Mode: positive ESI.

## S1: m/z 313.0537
**> 60 %** 192.0329 [C6H10NO4S+]
**25–60 %** 136.0760 [C8H10NO+]	165.0551 [C9H9O3+]	182.0815
**5–25 %** 70.0656 [C4H8N+]	74.0063 [C2H4NS+]	86.0967 [C5H12N+]	110.0715	120.0116 [C3H6NO2S+]	132.1022 [C6H14NO2+]	153.9994 [C3H8NO2S2+]	194.0487 [C6H12NO4S+]	241.0318 [C6H13N2O4S2+]	313.0535 [C9H17N2O6S2+ precursor]
Annotation: C9H17N2O6S2+; most likely C9H16N2O6S2 as [M+H]+. No structure assigned. Class: Carboxylic acids and derivatives. Estimated probability 1.00. Retention time: 0.9 min.
Chance of each structure for C9H16N2O6S2 [M+H]+: CC(O)C(=O)NC(CSSCC(N)C(=O)O)C(=O)O (in silico) 0.20; none of these 0.80

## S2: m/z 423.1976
**> 60 %** 339.1557 [C16H23N2O6+]
**25–60 %** 86.0967 [C5H12N+]	164.1076 [C10H14NO+]	387.1768 [C17H27N2O8+]
**5–25 %** 84.0812 [C5H10N+]	120.0810 [C8H10N+]	129.1026 [C6H13N2O+]	148.0608 [C5H10NO4+]	166.0867 [C9H12NO2+]	196.1334 [C11H18NO2+]	226.0714 [C10H12NO5+]	230.1394 [C11H20NO4+]	261.1451 [C11H21N2O5+]	369.1658 [C17H25N2O7+]
Annotation: C17H31N2O10+; most likely C17H30N2O10 as [M+H]+. No structure assigned. Class: Carboxylic acids and derivatives. Estimated probability 0.95. Retention time: 0.9 min.
Chance of each structure for C17H30N2O10 [M+H]+: N-Fructosyl isoleucylglutamate, CCC(C)C(NCC1(O)OCC(O)C(O)C1O)C(=O)NC(CCC(=O)O)C(=O)O 0.14; CC(C)CC(NCC(=O)C(O)C(O)C(O)CO)C(=O)NC(CCC(=O)O)C(=O)O (in silico) 0.10; none of these 0.76

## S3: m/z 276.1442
**> 60 %** 86.0967 [C5H12N+]	230.1393 [C11H20NO4+]	258.1340 [C12H20NO5+]	276.1446 [C12H22NO6+ precursor]
**25–60 %** 88.0396 [C3H6NO2+]	132.1022 [C6H14NO2+]	212.1285 [C11H18NO3+]
**5–25 %** 84.0448 [C4H6NO+]	84.0810 [C5H10N+]	97.0287 [C5H5O2+]	127.0393 [C6H7O3+]	130.0502 [C5H8NO3+]	143.0580	248.1497 [C11H22NO5+]
Annotation: Ion formula probably C12H22NO6+. Estimated probability 0.80. Retention time: 0.7 min.

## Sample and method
Sample origin: Bacteroides thetaiotaomicron
MS platform: Q Exactive
Preparation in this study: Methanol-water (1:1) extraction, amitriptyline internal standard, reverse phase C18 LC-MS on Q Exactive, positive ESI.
Material: culture supernatant
Time: 24 h
Medium: diluted BHI
Extract: methanol-water (1:1)
Dose: 20 uL
Setting: anaerobic
Strain: VPI-5482
Method: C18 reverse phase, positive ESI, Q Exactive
Treatment: IQ
Study: Bacteroides thetaiotaomicron
